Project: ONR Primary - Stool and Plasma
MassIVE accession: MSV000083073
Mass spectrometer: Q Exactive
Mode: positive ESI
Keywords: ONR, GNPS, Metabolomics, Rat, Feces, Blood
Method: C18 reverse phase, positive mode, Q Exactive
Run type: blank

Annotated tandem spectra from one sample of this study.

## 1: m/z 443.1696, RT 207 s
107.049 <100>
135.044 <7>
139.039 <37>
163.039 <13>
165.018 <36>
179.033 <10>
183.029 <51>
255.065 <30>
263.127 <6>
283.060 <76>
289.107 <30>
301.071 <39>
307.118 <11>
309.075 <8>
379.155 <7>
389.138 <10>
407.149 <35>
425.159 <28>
Ion formula C24H27O8+; adduct and structure open. Estimated probability 0.96.
Peaks:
- 107.049 = C7H7O+
- 135.044 = C8H7O2+
- 139.039 = C7H7O3+
- 163.039 = C9H7O3+
- 165.018 = C8H5O4+
- 179.033 = C9H7O4+
- 183.029 = C8H7O5+
- 255.065 = C15H11O4+ (C9H16O4 lost)
- 263.127 = C15H19O4+ (C9H8O4 lost)
- 283.060 = C16H11O5+ (C8H16O3 lost)
- 289.107 = C16H17O5+ (C8H10O3 lost)
- 301.071 = C16H13O6+ (C8H14O2 lost)
- 307.118 = C16H19O6+ (C8H8O2 lost)
- 309.075 = C18H13O5+ (C6H14O3 lost)
- 379.155 = C23H23O5+ (CH2O2 + H2O lost)
- 389.138 = C24H21O5+ (3 H2O lost)
- 407.149 = C24H23O6+ (2 H2O lost)
- 425.159 = C24H25O7+ (H2O lost)

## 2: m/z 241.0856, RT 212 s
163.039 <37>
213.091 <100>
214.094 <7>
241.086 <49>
Ion formula C15H13O3+; adduct and structure open. Estimated probability 1.00.
Peaks:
- 163.039 = C9H7O3+ (C6H6 lost)
- 213.091 = C14H13O2+ (CO lost)
- 241.086 = C15H13O3+ (precursor)

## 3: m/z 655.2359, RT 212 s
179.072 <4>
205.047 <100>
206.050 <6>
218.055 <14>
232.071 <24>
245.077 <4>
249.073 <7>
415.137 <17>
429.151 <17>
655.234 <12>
Likely formula C32H40O13 ([M+Na]+, ion C32H40NaO13+). Estimated probability 0.98.
Peaks:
- 205.047 = C9H10NaO4+
- 218.055 = C10H11NaO4+•
- 232.071 = C11H13NaO4+•
- 249.073 = C11H14NaO5+
- 415.137 = C20H24NaO8+
- 655.234 = C32H40NaO13+ (precursor)
Possible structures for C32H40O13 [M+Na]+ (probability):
- COc1cc(C(O)C(CO)Oc2c(OC)cc(C(O)C(CO)Oc3c(OC)cc(C=CCO)cc3OC)cc2OC)ccc1O (in silico) 0.08
- COc1cc(C(O)C(CO)Oc2c(OC)cc(C=CCO)cc2OC)ccc1OC(CO)C(O)c1cc(OC)c(O)c(OC)c1 (in silico) 0.03
- none of these 0.89

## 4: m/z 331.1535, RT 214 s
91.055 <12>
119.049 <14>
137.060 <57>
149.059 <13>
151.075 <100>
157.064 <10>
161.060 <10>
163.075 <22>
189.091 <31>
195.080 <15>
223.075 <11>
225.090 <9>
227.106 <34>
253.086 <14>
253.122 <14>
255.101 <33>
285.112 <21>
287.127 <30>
Likely formula C19H22O5 ([M+H]+, ion C19H23O5+). Estimated probability 0.94.
Peaks:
- 91.055 = C7H7+
- 119.049 = C8H7O+
- 137.060 = C8H9O2+ (C11H14O3 lost)
- 149.059 = C9H9O2+ (C10H14O3 lost)
- 151.075 = C9H11O2+ (C10H12O3 lost)
- 157.064 = C11H9O+ (C8H14O4 lost)
- 161.060 = C10H9O2+ (C9H14O3 lost)
- 163.075 = C10H11O2+ (C9H12O3 lost)
- 189.091 = C12H13O2+ (C7H10O3 lost)
- 195.080 = C14H11O+ (C5H12O4 lost)
- 225.090 = C15H13O2+ (C4H10O3 lost)
- 227.106 = C15H15O2+ (C4H8O3 lost)
- 253.086 = C16H13O3+ (C3H10O2 lost)
- 253.122 = C17H17O2+ (C2H6O3 lost)
- 255.101 = C16H15O3+ (C3H8O2 lost)
- 285.112 = C17H17O4+ (C2H6O lost)

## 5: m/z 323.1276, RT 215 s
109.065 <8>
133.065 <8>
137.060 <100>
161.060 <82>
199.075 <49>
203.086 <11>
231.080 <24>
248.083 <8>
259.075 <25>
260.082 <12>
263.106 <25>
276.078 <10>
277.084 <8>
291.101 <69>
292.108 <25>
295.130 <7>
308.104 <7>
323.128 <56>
Ion formula C20H19O4+; adduct and structure open. Estimated probability 1.00.
Peaks:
- 109.065 = C7H9O+
- 133.065 = C9H9O+ (C11H10O3 lost)
- 137.060 = C8H9O2+ (C12H10O2 lost)
- 161.060 = C10H9O2+ (C10H10O2 lost)
- 199.075 = C13H11O2+ (C7H8O2 lost)
- 203.086 = C16H11+ (C4H8O4 lost)
- 231.080 = C17H11O+ (C3H8O3 lost)
- 259.075 = C18H11O2+ (C2H8O2 lost)
- 263.106 = C18H15O2+ (C2H4O2 lost)
- 276.078 = C18H12O3+•
- 323.128 = C20H19O4+ (precursor)

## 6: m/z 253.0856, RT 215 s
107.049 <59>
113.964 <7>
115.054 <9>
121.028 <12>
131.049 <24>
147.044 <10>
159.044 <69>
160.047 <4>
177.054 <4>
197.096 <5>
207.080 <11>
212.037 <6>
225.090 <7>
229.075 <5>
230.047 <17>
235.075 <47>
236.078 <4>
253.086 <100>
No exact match. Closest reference: 3-[2-(phenylmethoxy)phenyl]prop-2-enoic acid, O=C(O)C=Cc1ccccc1OCc1ccccc1 ([M+H-H2O]+ 237.0910), shifted by +15.9949 (+O). (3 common, 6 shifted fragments) Ion formula C16H13O3+. The scaffold is a hypothesis.
Peaks:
- 107.049 = C7H7O+ (C9H6O2 lost)
- 115.054 = C9H7+ (C7H6O3 lost)
- 131.049 = C9H7O+ (C7H6O2 lost)
- 147.044 = C9H7O2+ (C7H6O lost)
- 159.044 = C10H7O2+ (C6H6O lost)
- 197.096 = C14H13O+ (C2O2 lost)
- 207.080 = C15H11O+ (CH2O2 lost)
- 235.075 = C16H11O2+ (H2O lost)
- 253.086 = C16H13O3+ (precursor)

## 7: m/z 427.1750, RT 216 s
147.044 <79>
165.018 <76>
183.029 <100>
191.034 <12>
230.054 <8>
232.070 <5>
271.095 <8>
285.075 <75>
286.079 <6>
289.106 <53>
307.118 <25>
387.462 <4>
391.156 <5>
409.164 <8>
Likely formula C24H26O7 ([M+H]+, ion C24H27O7+). Class: Flavonoids. Estimated probability 0.90.
Peaks:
- 147.044 = C9H7O2+
- 165.018 = C8H5O4+
- 183.029 = C8H7O5+
- 191.034 = C10H7O4+
- 307.118 = C16H19O6+ (C8H8O lost)
- 391.156 = C24H23O5+ (2 H2O lost)
- 409.164 = C24H25O6+ (H2O lost)

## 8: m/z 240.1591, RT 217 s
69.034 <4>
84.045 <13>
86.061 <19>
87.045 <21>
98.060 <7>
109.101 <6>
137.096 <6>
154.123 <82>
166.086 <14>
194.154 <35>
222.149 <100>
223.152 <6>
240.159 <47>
Likely formula C13H21NO3 ([M+H]+, ion C13H22NO3+). Estimated probability 0.80.
Peaks:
- 69.034 = C4H5O+ (C9H17NO2 lost)
- 84.045 = C4H6NO+ (C9H16O2 lost)
- 86.061 = C4H8NO+ (C9H14O2 lost)
- 87.045 = C4H7O2+ (C9H15NO lost)
- 98.060 = C5H8NO+ (C8H14O2 lost)
- 109.101 = C8H13+ (C5H9NO3 lost)
- 137.096 = C9H13O+ (C4H9NO2 lost)
- 154.123 = C9H16NO+ (C4H6O2 lost)
- 166.086 = C9H12NO2+ (C4H10O lost)
- 194.154 = C12H20NO+ (CH2O2 lost)
- 222.149 = C13H20NO2+ (H2O lost)
- 240.159 = C13H22NO3+ (precursor)

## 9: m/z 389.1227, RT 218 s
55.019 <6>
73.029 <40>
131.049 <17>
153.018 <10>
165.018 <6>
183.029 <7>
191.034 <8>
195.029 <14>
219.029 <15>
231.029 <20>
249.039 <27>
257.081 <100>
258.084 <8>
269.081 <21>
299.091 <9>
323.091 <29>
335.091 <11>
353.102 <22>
Likely formula C20H20O8 ([M+H]+, ion C20H21O8+). Estimated probability 0.77.
Peaks:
- 55.019 = C3H3O+
- 73.029 = C3H5O2+
- 131.049 = C9H7O+
- 153.018 = C7H5O4+
- 165.018 = C8H5O4+
- 183.029 = C8H7O5+
- 191.034 = C10H7O4+ (C10H14O4 lost)
- 195.029 = C9H7O5+ (C11H14O3 lost)
- 219.029 = C11H7O5+ (C9H14O3 lost)
- 231.029 = C12H7O5+ (C8H14O3 lost)
- 249.039 = C12H9O6+ (C8H12O2 lost)
- 257.081 = C15H13O4+ (C5H8O4 lost)
- 269.081 = C16H13O4+ (C4H8O4 lost)
- 299.091 = C17H15O5+ (C3H6O3 lost)
- 323.091 = C19H15O5+ (CH6O3 lost)
- 335.091 = C20H15O5+ (3 H2O lost)
- 353.102 = C20H17O6+ (2 H2O lost)

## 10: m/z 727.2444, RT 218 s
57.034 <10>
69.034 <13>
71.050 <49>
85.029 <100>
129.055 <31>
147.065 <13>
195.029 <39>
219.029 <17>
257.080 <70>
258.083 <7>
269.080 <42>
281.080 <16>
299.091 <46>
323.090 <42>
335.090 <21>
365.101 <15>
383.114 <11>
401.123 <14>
Likely formula C33H42O18 ([M+H]+, ion C33H43O18+). Estimated probability 0.98.
Peaks:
- 57.034 = C3H5O+
- 69.034 = C4H5O+
- 71.050 = C4H7O+
- 85.029 = C4H5O2+
- 129.055 = C6H9O3+
- 147.065 = C6H11O4+
- 195.029 = C9H7O5+
- 219.029 = C11H7O5+
- 257.080 = C15H13O4+
- 269.080 = C16H13O4+
- 383.114 = C21H19O7+
- 401.123 = C21H21O8+
Possible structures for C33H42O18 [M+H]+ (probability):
- CC1OC(OC2C(Oc3cc4c(c(O)c3C3OC(CO)C(O)C(O)C3O)C(=O)CC(c3ccccc3)O4)OC(CO)C(O)C2O)C(O)C(O)C1O (in silico) 0.10
- CC1OC(OC2C(O)C(CO)OC(Oc3cc(O)c4c(c3)OC(c3ccccc3)CC4=O)C2OC2OC(CO)C(O)C(O)C2O)C(O)C(O)C1O 0.04
- none of these 0.86

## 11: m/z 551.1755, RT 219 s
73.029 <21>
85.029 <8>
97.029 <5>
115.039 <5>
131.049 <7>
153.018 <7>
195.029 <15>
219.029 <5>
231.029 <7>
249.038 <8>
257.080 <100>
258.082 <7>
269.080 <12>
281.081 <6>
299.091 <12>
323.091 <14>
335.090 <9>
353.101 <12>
Likely formula C26H30O13 ([M+H]+, ion C26H31O13+). Estimated probability 0.96.
Peaks:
- 73.029 = C3H5O2+
- 85.029 = C4H5O2+
- 97.029 = C5H5O2+
- 115.039 = C5H7O3+
- 131.049 = C9H7O+
- 153.018 = C7H5O4+
- 195.029 = C9H7O5+
- 219.029 = C11H7O5+
- 231.029 = C12H7O5+
- 257.080 = C15H13O4+
- 269.080 = C16H13O4+
- 281.081 = C17H13O4+
Possible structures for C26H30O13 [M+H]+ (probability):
- O=C1CC(c2ccccc2)Oc2cc(OC3OC(COC4OCC(O)C(O)C4O)C(O)C(O)C3O)cc(O)c21 (in silico) 0.13
- O=C1CC(c2ccccc2)Oc2cc(OC3OC(CO)C(O)C(O)C3OC3OCC(O)C(O)C3O)cc(O)c21 0.06
- none of these 0.81

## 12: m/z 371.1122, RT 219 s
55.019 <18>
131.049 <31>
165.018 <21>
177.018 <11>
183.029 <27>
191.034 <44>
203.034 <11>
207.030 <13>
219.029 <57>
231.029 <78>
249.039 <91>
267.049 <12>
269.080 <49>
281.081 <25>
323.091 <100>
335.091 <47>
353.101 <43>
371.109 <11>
Ion formula C20H19O7+; adduct and structure open. Estimated probability 0.99.
Peaks:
- 55.019 = C3H3O+
- 131.049 = C9H7O+
- 165.018 = C8H5O4+
- 177.018 = C9H5O4+ (C11H14O3 lost)
- 183.029 = C8H7O5+ (C12H12O2 lost)
- 191.034 = C10H7O4+ (C10H12O3 lost)
- 203.034 = C11H7O4+ (C9H12O3 lost)
- 207.030 = C10H7O5+ (C10H12O2 lost)
- 219.029 = C11H7O5+ (C9H12O2 lost)
- 231.029 = C12H7O5+ (C8H12O2 lost)
- 249.039 = C12H9O6+ (C8H10O lost)
- 269.080 = C16H13O4+ (C4H6O3 lost)
- 281.081 = C17H13O4+ (C3H6O3 lost)
- 323.091 = C19H15O5+ (CH4O2 lost)
- 335.091 = C20H15O5+ (2 H2O lost)
- 353.101 = C20H17O6+ (H2O lost)

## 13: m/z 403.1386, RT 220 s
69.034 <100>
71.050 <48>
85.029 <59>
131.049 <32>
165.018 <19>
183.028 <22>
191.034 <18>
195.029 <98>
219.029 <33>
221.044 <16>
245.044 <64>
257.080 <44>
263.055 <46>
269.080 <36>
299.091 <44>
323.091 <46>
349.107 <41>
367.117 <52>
Likely formula C21H22O8 ([M+H]+, ion C21H23O8+). Estimated probability 0.96.
Peaks:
- 69.034 = C4H5O+
- 71.050 = C4H7O+
- 85.029 = C4H5O2+
- 131.049 = C9H7O+
- 165.018 = C8H5O4+
- 183.028 = C8H7O5+
- 191.034 = C10H7O4+
- 195.029 = C9H7O5+
- 219.029 = C11H7O5+ (C10H16O3 lost)
- 221.044 = C11H9O5+ (C10H14O3 lost)
- 245.044 = C13H9O5+ (C8H14O3 lost)
- 257.080 = C15H13O4+ (C6H10O4 lost)
- 263.055 = C13H11O6+ (C8H12O2 lost)
- 269.080 = C16H13O4+ (C5H10O4 lost)
- 299.091 = C17H15O5+ (C4H8O3 lost)
- 323.091 = C19H15O5+ (C2H8O3 lost)
- 349.107 = C21H17O5+ (3 H2O lost)
- 367.117 = C21H19O6+ (2 H2O lost)

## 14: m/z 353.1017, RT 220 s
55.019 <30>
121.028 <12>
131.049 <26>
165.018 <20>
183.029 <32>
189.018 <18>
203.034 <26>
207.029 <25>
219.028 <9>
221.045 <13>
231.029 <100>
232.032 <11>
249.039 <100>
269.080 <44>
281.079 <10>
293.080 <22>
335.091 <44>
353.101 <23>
Ion formula C20H17O6+; adduct and structure open. Estimated probability 0.98. Possibly an in-source product of 9.
Peaks:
- 55.019 = C3H3O+
- 121.028 = C7H5O2+
- 131.049 = C9H7O+
- 165.018 = C8H5O4+ (C12H12O2 lost)
- 183.029 = C8H7O5+ (C12H10O lost)
- 203.034 = C11H7O4+ (C9H10O2 lost)
- 207.029 = C10H7O5+ (C10H10O lost)
- 221.045 = C11H9O5+ (C9H8O lost)
- 231.029 = C12H7O5+ (C8H10O lost)
- 249.039 = C12H9O6+ (C8H8 lost)
- 269.080 = C16H13O4+ (C4H4O2 lost)
- 293.080 = C18H13O4+ (C2H4O2 lost)
- 335.091 = C20H15O5+ (H2O lost)
- 353.101 = C20H17O6+ (precursor)

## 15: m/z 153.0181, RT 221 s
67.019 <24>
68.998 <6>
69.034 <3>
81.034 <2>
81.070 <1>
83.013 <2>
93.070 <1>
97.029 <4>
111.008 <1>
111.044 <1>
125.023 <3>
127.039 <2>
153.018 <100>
Ion formula C7H5O4+; adduct and structure open. Estimated probability 1.00.
Peaks:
- 67.019 = C4H3O+ (C3H2O3 lost)
- 68.998 = C3HO2+ (C4H4O2 lost)
- 69.034 = C4H5O+ (C3O3 lost)
- 81.034 = C5H5O+ (C2O3 lost)
- 83.013 = C4H3O2+ (C3H2O2 lost)
- 97.029 = C5H5O2+ (C2O2 lost)
- 111.008 = C5H3O3+ (C2H2O lost)
- 125.023 = C6H5O3+ (CO lost)
- 153.018 = C7H5O4+ (precursor)
Possible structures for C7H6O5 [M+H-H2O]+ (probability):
- Phloroglucinol carboxylic acid, O=C(O)c1c(O)cc(O)cc1O 0.18
- 4-hydroxy-2-methyl-6-oxopyran-3-carboxylic acid, Cc1oc(=O)cc(O)c1C(=O)O 0.08
- none of these 0.74

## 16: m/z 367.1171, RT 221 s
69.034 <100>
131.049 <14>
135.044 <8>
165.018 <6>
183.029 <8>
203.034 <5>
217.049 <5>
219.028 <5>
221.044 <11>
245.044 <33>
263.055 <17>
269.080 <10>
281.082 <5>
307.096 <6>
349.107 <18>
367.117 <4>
Likely formula C21H18O6 ([M+H]+, ion C21H19O6+). Estimated probability 0.90.
Peaks:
- 69.034 = C4H5O+
- 131.049 = C9H7O+
- 135.044 = C8H7O2+
- 165.018 = C8H5O4+
- 183.029 = C8H7O5+ (C13H12O lost)
- 203.034 = C11H7O4+ (C10H12O2 lost)
- 217.049 = C12H9O4+ (C9H10O2 lost)
- 219.028 = C11H7O5+ (C10H12O lost)
- 221.044 = C11H9O5+ (C10H10O lost)
- 245.044 = C13H9O5+ (C8H10O lost)
- 263.055 = C13H11O6+ (C8H8 lost)
- 269.080 = C16H13O4+ (C5H6O2 lost)
- 281.082 = C17H13O4+ (C4H6O2 lost)
- 307.096 = C19H15O4+ (C2H4O2 lost)
- 349.107 = C21H17O5+ (H2O lost)
- 367.117 = C21H19O6+ (precursor)

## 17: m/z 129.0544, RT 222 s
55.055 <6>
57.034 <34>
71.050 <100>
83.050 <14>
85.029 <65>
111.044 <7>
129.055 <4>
Ion formula C6H9O3+; adduct and structure open. Estimated probability 1.00.
Peaks:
- 55.055 = C4H7+ (C2H2O3 lost)
- 57.034 = C3H5O+ (C3H4O2 lost)
- 71.050 = C4H7O+ (C2H2O2 lost)
- 83.050 = C5H7O+ (CH2O2 lost)
- 85.029 = C4H5O2+ (C2H4O lost)
- 111.044 = C6H7O2+ (H2O lost)
- 129.055 = C6H9O3+ (precursor)

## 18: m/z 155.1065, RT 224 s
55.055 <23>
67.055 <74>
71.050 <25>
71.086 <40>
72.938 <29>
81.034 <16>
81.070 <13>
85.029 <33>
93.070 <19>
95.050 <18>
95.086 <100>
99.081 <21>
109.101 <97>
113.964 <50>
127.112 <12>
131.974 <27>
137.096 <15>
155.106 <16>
Ion formula C9H15O2+; adduct and structure open. Estimated probability 1.00.
Peaks:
- 55.055 = C4H7+ (C5H8O2 lost)
- 67.055 = C5H7+ (C4H8O2 lost)
- 71.050 = C4H7O+ (C5H8O lost)
- 71.086 = C5H11+ (C4H4O2 lost)
- 81.034 = C5H5O+ (C4H10O lost)
- 81.070 = C6H9+ (C3H6O2 lost)
- 85.029 = C4H5O2+ (C5H10 lost)
- 93.070 = C7H9+ (C2H6O2 lost)
- 95.050 = C6H7O+ (C3H8O lost)
- 95.086 = C7H11+ (C2H4O2 lost)
- 99.081 = C6H11O+ (C3H4O lost)
- 109.101 = C8H13+ (CH2O2 lost)
- 127.112 = C8H15O+ (CO lost)
- 137.096 = C9H13O+ (H2O lost)
- 155.106 = C9H15O2+ (precursor)
Possible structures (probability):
- 5-pentyl-3H-furan-2-one, CCCCCC1=CCC(=O)O1 as [M+H]+ 0.10
- 4-oxononanoic acid, CCCCCC(=O)CCC(=O)O as [M+H-H2O]+ 0.06
- none of these 0.84

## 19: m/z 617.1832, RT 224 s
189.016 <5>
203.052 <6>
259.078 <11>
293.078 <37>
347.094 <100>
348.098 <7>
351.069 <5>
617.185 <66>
Likely formula C28H34O14 ([M+Na]+, ion C28H34NaO14+). Estimated probability 0.98.
Peaks:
- 189.016 = C8H6NaO4+
- 203.052 = C6H12NaO6+
- 293.078 = C16H14NaO4+
- 347.094 = C12H20NaO10+
- 351.069 = C14H16NaO9+
- 617.185 = C28H34NaO14+ (precursor)
Possible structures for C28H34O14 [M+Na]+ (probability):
- COc1cc2c(c(OC3OC(COC4OC(CO)C(O)C(O)C4O)C(O)C(O)C3O)c1)C(=O)CC(c1ccccc1)O2 (in silico) 0.17
- none of these 0.83

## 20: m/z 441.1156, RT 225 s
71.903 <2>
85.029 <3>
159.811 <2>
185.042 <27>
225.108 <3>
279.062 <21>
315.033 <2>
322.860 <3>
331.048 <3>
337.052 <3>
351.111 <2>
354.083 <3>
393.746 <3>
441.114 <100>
Ion formula C21H22NaO9+; adduct and structure open. Estimated probability 0.98.
Peaks:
- 85.029 = C4H5O2+
- 185.042 = C6H10NaO5+
- 279.062 = C15H12NaO4+ (C6H10O5 lost)
- 441.114 = C21H22NaO9+ (precursor)

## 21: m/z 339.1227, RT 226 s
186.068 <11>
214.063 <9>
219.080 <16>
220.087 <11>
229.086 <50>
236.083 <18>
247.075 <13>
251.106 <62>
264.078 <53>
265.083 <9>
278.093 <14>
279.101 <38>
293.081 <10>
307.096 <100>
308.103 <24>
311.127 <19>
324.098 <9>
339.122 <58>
Ion formula C20H19O5+; adduct and structure open. Estimated probability 1.00.
Peaks:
- 186.068 = C12H10O2+•
- 219.080 = C16H11O+ (C4H8O4 lost)
- 229.086 = C14H13O3+ (C6H6O2 lost)
- 236.083 = C16H12O2+•
- 251.106 = C17H15O2+ (C3H4O3 lost)
- 264.078 = C17H12O3+•
- 279.101 = C18H15O3+ (C2H4O2 lost)
- 293.081 = C18H13O4+ (C2H6O lost)
- 307.096 = C19H15O4+ (CH4O lost)
- 311.127 = C19H19O4+ (CO lost)
- 339.122 = C20H19O5+ (precursor)

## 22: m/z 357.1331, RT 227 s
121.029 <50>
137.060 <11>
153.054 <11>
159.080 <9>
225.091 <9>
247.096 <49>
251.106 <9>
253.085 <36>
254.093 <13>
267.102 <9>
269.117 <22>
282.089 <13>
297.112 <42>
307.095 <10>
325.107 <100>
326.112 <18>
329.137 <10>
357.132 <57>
Ion formula C20H21O6+; adduct and structure open. Estimated probability 0.99.
Peaks:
- 121.029 = C7H5O2+
- 137.060 = C8H9O2+
- 153.054 = C8H9O3+
- 159.080 = C11H11O+ (C9H10O5 lost)
- 225.091 = C15H13O2+ (C5H8O4 lost)
- 247.096 = C14H15O4+ (C6H6O2 lost)
- 251.106 = C17H15O2+ (C3H6O4 lost)
- 253.085 = C16H13O3+ (C4H8O3 lost)
- 267.102 = C17H15O3+ (C3H6O3 lost)
- 269.117 = C17H17O3+ (C3H4O3 lost)
- 282.089 = C17H14O4+•
- 297.112 = C18H17O4+ (C2H4O2 lost)
- 325.107 = C19H17O5+ (CH4O lost)
- 357.132 = C20H21O6+ (precursor)

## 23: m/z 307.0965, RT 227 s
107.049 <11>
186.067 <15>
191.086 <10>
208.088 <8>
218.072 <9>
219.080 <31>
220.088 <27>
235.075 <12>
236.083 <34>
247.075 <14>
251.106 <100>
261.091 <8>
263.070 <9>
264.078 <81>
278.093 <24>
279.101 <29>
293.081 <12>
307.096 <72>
Ion formula C19H15O4+; adduct and structure open. Estimated probability 1.00. May be an in-source fragment of 21.
Peaks:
- 107.049 = C7H7O+
- 186.067 = C12H10O2+•
- 191.086 = C15H11+ (C4H4O4 lost)
- 219.080 = C16H11O+ (C3H4O3 lost)
- 220.088 = C16H12O+•
- 235.075 = C16H11O2+ (C3H4O2 lost)
- 236.083 = C16H12O2+•
- 247.075 = C17H11O2+ (C2H4O2 lost)
- 251.106 = C17H15O2+ (C2O2 lost)
- 261.091 = C18H13O2+ (CH2O2 lost)
- 263.070 = C17H11O3+ (C2H4O lost)
- 264.078 = C17H12O3+•
- 278.093 = C18H14O3+•
- 293.081 = C18H13O4+ (CH2 lost)
- 307.096 = C19H15O4+ (precursor)

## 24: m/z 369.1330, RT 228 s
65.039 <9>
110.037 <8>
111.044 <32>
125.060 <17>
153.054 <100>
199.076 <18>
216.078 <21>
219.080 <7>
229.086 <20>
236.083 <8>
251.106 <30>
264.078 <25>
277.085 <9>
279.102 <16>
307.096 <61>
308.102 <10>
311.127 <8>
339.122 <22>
Likely formula C21H20O6 ([M+H]+, ion C21H21O6+). Estimated probability 0.82.
Peaks:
- 65.039 = C5H5+
- 111.044 = C6H7O2+
- 125.060 = C7H9O2+
- 153.054 = C8H9O3+
- 199.076 = C13H11O2+ (C8H10O4 lost)
- 216.078 = C13H12O3+•
- 229.086 = C14H13O3+ (C7H8O3 lost)
- 251.106 = C17H15O2+ (C4H6O4 lost)
- 264.078 = C17H12O3+•
- 279.102 = C18H15O3+ (C3H6O3 lost)
- 307.096 = C19H15O4+ (C2H6O2 lost)
- 311.127 = C19H19O4+ (C2H2O2 lost)
- 339.122 = C20H19O5+ (CH2O lost)

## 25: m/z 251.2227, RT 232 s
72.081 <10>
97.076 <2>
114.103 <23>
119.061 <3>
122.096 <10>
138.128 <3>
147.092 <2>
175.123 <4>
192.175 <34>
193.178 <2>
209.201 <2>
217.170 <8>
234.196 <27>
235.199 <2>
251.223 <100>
Likely formula C14H26N4 ([M+H]+, ion C14H27N4+). Estimated probability 0.81.
Peaks:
- 72.081 = C4H10N+ (C10H17N3 lost)
- 97.076 = C5H9N2+ (C9H18N2 lost)
- 114.103 = C5H12N3+ (C9H15N lost)
- 119.061 = C7H7N2+ (C7H20N2 lost)
- 122.096 = C8H12N+ (C6H15N3 lost)
- 138.128 = C9H16N+ (C5H11N3 lost)
- 192.175 = C13H22N+ (CH5N3 lost)
- 234.196 = C14H24N3+ (NH3 lost)
- 251.223 = C14H27N4+ (precursor)

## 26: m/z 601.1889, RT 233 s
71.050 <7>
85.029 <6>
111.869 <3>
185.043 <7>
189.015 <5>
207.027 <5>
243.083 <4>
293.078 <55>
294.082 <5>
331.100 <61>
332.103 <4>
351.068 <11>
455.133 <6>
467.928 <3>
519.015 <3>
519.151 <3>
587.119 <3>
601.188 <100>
Likely formula C28H34O13 ([M+Na]+, ion C28H34NaO13+). Estimated probability 0.99.
Peaks:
- 71.050 = C4H7O+
- 85.029 = C4H5O2+
- 185.043 = C6H10NaO5+
- 189.015 = C8H6NaO4+
- 207.027 = C8H8NaO5+
- 243.083 = C9H16NaO6+
- 293.078 = C16H14NaO4+
- 331.100 = C12H20NaO9+
- 455.133 = C22H24NaO9+ (C6H10O4 lost)
- 519.151 = C25H27O12+ (C3H7NaO lost)
- 601.188 = C28H34NaO13+ (precursor)
Possible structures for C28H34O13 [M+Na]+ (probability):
- COc1cc2c(c(OC3OC(COC4OC(C)C(O)C(O)C4O)C(O)C(O)C3O)c1)C(=O)CC(c1ccccc1)O2 (in silico) 0.06
- COc1cc(OC2OC(COC3OC(C)C(O)C(O)C3O)C(O)C(O)C2O)cc2c1C(=O)CC(c1ccccc1)O2 (in silico) 0.04
- none of these 0.90

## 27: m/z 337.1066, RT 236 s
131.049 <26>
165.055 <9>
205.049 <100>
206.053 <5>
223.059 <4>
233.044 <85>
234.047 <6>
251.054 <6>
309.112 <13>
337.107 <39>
Ion formula C20H17O5+; adduct and structure open. Estimated probability 0.97.
Peaks:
- 131.049 = C9H7O+
- 165.055 = C9H9O3+ (C11H8O2 lost)
- 205.049 = C11H9O4+ (C9H8O lost)
- 233.044 = C12H9O5+ (C8H8 lost)
- 309.112 = C19H17O4+ (CO lost)
- 337.107 = C20H17O5+ (precursor)

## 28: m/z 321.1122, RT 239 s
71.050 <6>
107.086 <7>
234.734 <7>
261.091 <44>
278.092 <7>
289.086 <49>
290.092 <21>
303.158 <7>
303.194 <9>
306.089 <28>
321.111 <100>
Ion formula C20H17O4+; adduct and structure open. Estimated probability 1.00.
Peaks:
- 71.050 = C4H7O+
- 107.086 = C8H11+
- 261.091 = C18H13O2+ (C2H4O2 lost)
- 289.086 = C19H13O3+ (CH4O lost)
- 306.089 = C19H14O4+•
- 321.111 = C20H17O4+ (precursor)

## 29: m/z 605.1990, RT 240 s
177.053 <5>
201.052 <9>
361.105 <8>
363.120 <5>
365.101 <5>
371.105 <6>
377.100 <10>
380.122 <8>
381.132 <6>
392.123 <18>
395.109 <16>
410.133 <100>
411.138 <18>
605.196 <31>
Likely formula C31H34O11 ([M+Na]+, ion C31H34NaO11+). Estimated probability 0.99.
Peaks:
- 177.053 = C8H10NaO3+
- 201.052 = C10H10NaO3+
- 361.105 = C20H18NaO5+
- 363.120 = C20H20NaO5+
- 365.101 = C19H18NaO6+
- 377.100 = C20H18NaO6+
- 381.132 = C20H22NaO6+
- 392.123 = C21H21NaO6+•
- 410.133 = C21H23NaO7+•
- 605.196 = C31H34NaO11+ (precursor)
Possible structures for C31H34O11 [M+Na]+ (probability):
- COc1cc(C(=O)C(CO)Oc2c(OC)cc(C3Oc4c(OC)cc(C=CCO)cc4C3CO)cc2OC)ccc1O (in silico) 0.18
- none of these 0.82
